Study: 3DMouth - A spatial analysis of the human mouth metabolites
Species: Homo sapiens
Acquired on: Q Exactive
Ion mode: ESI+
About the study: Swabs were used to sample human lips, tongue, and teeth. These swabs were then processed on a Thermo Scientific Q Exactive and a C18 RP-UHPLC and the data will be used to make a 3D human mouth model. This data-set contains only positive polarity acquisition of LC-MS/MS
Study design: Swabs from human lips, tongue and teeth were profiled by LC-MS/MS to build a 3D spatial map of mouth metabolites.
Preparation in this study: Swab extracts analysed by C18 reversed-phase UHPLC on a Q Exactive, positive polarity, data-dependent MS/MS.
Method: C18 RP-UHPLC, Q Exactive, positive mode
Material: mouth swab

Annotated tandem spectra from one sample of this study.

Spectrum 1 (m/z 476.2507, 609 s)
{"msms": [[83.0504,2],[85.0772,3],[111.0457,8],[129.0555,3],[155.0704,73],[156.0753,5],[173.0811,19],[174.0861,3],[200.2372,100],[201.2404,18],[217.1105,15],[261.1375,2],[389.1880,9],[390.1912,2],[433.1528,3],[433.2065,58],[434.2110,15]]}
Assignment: Unassigned.

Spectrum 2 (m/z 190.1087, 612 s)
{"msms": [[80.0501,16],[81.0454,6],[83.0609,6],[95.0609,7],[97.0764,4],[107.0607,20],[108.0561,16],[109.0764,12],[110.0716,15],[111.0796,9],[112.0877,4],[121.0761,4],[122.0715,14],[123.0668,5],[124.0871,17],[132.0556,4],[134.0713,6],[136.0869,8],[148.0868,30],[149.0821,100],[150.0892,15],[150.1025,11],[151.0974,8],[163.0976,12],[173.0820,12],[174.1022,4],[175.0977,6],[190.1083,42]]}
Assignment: Composition C9H12N5+; not identified further. (p = 0.97).
Peaks:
  m/z 80.0501 C5H6N+
  m/z 81.0454 C4H5N2+
  m/z 83.0609 C4H7N2+
  m/z 95.0609 C5H7N2+ (C4H5N3 lost)
  m/z 97.0764 C5H9N2+ (C4H3N3 lost)
  m/z 107.0607 C6H7N2+ (C3H5N3 lost)
  m/z 108.0561 C5H6N3+ (C4H6N2 lost)
  m/z 109.0764 C6H9N2+ (C3H3N3 lost)
  m/z 110.0716 C5H8N3+ (C4H4N2 lost)
  m/z 122.0715 C6H8N3+ (C3H4N2 lost)
  m/z 123.0668 C5H7N4+ (C4H5N lost)
  m/z 124.0871 C6H10N3+ (C3H2N2 lost)
  m/z 134.0713 C7H8N3+ (C2H4N2 lost)
  m/z 136.0869 C7H10N3+ (C2H2N2 lost)
  m/z 148.0868 C8H10N3+ (CH2N2 lost)
  m/z 149.0821 C7H9N4+ (C2H3N lost)
  m/z 150.1025 C8H12N3+ (CN2 lost)
  m/z 151.0974 C7H11N4+ (C2HN lost)
  m/z 163.0976 C8H11N4+ (HCN lost)
  m/z 173.0820 C9H9N4+ (NH3 lost)
  m/z 190.1083 C9H12N5+ precursor

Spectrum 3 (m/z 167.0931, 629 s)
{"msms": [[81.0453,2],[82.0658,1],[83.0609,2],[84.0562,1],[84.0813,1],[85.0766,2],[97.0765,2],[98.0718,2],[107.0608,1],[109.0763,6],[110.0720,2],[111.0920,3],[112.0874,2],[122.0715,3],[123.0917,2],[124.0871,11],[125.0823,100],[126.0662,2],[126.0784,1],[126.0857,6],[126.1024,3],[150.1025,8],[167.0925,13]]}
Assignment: Likely formula C7H10N4O ([M+H]+, ion C7H11N4O+). Class: Organonitrogen compounds. (p = 0.95).
Ranked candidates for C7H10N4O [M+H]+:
  0.06 CC(=O)Nc1nc(C)nc(C)n1 (in silico)
  0.05 CC(=O)Nc1nnc(C)c(C)n1 (in silico)
  0.04 N-[6-(methylamino)pyrimidin-4-yl]acetamide, CNc1cc(NC(C)=O)ncn1
  0.85 none of these
Peaks:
  m/z 109.0763 C6H9N2+ (CH2N2O lost)
  m/z 124.0871 C6H10N3+ (HNCO lost)
  m/z 125.0823 C5H9N4+ (C2H2O lost)
  m/z 167.0925 C7H11N4O+ precursor

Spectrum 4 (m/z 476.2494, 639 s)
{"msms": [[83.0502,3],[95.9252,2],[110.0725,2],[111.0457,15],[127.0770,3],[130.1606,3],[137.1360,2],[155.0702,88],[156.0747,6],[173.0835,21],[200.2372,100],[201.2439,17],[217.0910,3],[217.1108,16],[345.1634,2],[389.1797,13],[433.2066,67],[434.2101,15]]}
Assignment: No confident match or formula.

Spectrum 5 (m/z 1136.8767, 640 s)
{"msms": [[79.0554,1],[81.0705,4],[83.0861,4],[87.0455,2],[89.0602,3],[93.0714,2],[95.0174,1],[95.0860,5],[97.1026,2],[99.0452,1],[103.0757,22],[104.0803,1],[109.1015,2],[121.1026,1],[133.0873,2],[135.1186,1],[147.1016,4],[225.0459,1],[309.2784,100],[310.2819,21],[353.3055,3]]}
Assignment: Not annotated.

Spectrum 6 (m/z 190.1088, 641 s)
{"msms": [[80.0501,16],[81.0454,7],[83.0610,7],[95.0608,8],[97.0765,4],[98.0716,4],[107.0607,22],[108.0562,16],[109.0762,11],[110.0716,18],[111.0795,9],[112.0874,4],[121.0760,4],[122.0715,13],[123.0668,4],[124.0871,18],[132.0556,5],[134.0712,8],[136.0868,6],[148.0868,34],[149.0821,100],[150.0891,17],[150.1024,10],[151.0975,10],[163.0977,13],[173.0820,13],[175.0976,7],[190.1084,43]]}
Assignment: Composition C9H12N5+; not identified further. (p = 0.97).
Peaks:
  m/z 80.0501 C5H6N+
  m/z 81.0454 C4H5N2+
  m/z 83.0610 C4H7N2+
  m/z 95.0608 C5H7N2+ (C4H5N3 lost)
  m/z 97.0765 C5H9N2+ (C4H3N3 lost)
  m/z 107.0607 C6H7N2+ (C3H5N3 lost)
  m/z 108.0562 C5H6N3+ (C4H6N2 lost)
  m/z 109.0762 C6H9N2+ (C3H3N3 lost)
  m/z 110.0716 C5H8N3+ (C4H4N2 lost)
  m/z 112.0874 C5H10N3+ (C4H2N2 lost)
  m/z 122.0715 C6H8N3+ (C3H4N2 lost)
  m/z 124.0871 C6H10N3+ (C3H2N2 lost)
  m/z 132.0556 C7H6N3+ (C2H6N2 lost)
  m/z 134.0712 C7H8N3+ (C2H4N2 lost)
  m/z 136.0868 C7H10N3+ (C2H2N2 lost)
  m/z 148.0868 C8H10N3+ (CH2N2 lost)
  m/z 149.0821 C7H9N4+ (C2H3N lost)
  m/z 150.1024 C8H12N3+ (CN2 lost)
  m/z 151.0975 C7H11N4+ (C2HN lost)
  m/z 163.0977 C8H11N4+ (HCN lost)
  m/z 173.0820 C9H9N4+ (NH3 lost)
  m/z 190.1084 C9H12N5+ precursor

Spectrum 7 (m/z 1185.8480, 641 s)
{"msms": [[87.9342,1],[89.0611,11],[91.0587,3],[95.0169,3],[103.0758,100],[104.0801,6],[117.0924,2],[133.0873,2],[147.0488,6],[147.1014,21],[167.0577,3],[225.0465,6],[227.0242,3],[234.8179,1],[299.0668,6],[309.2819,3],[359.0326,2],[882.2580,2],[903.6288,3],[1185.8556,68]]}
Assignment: Unassigned.

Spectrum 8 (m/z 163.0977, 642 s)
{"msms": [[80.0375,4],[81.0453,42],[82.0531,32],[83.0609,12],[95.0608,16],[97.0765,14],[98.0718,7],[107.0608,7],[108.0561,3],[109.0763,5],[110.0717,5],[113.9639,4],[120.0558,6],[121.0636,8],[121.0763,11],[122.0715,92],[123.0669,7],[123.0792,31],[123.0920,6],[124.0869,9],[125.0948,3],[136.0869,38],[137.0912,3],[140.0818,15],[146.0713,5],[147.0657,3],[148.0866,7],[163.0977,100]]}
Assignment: Composition C8H11N4+; not identified further. (p = 1.00).
Peaks:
  m/z 81.0453 C4H5N2+ (C4H6N2 lost)
  m/z 83.0609 C4H7N2+ (C4H4N2 lost)
  m/z 95.0608 C5H7N2+ (C3H4N2 lost)
  m/z 97.0765 C5H9N2+ (C3H2N2 lost)
  m/z 98.0718 C4H8N3+ (C4H3N lost)
  m/z 107.0608 C6H7N2+ (C2H4N2 lost)
  m/z 109.0763 C6H9N2+ (C2H2N2 lost)
  m/z 110.0717 C5H8N3+ (C3H3N lost)
  m/z 120.0558 C6H6N3+ (C2H5N lost)
  m/z 121.0763 C7H9N2+ (CH2N2 lost)
  m/z 122.0715 C6H8N3+ (C2H3N lost)
  m/z 123.0669 C5H7N4+ (C3H4 lost)
  m/z 123.0920 C7H11N2+ (CN2 lost)
  m/z 124.0869 C6H10N3+ (C2HN lost)
  m/z 136.0869 C7H10N3+ (HCN lost)
  m/z 146.0713 C8H8N3+ (NH3 lost)
  m/z 163.0977 C8H11N4+ precursor

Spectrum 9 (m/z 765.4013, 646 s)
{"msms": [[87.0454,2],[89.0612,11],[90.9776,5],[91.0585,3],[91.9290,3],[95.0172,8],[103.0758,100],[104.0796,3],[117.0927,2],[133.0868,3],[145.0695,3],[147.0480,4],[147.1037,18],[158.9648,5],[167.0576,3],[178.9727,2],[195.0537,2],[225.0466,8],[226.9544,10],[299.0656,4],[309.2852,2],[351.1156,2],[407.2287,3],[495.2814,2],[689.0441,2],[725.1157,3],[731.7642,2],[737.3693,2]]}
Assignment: Unassigned.

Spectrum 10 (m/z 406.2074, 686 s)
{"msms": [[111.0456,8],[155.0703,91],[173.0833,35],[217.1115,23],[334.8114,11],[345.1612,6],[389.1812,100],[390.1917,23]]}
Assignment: Composition C18H32NO9+; not identified further. Class: Carboxylic acids and derivatives. (p = 0.99).
Peaks:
  m/z 111.0456 C6H7O2+
  m/z 389.1812 C18H29O9+ (NH3 lost)

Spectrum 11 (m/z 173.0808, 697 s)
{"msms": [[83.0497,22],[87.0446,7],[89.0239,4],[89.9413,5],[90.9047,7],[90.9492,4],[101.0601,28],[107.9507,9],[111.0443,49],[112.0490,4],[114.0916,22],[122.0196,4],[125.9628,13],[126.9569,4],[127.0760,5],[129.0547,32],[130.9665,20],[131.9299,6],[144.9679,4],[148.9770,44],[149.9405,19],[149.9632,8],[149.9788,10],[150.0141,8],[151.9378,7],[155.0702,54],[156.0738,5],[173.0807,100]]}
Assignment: Composition C8H13O4+; not identified further. Possibly formed in the source. (p = 0.99).
Peaks:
  m/z 83.0497 C5H7O+ (C3H6O3 lost)
  m/z 87.0446 C4H7O2+ (C4H6O2 lost)
  m/z 89.0239 C3H5O3+ (C5H8O lost)
  m/z 101.0601 C5H9O2+ (C3H4O2 lost)
  m/z 111.0443 C6H7O2+ (C2H6O2 lost)
  m/z 127.0760 C7H11O2+ (CH2O2 lost)
  m/z 129.0547 C6H9O3+ (C2H4O lost)
  m/z 173.0807 C8H13O4+ precursor
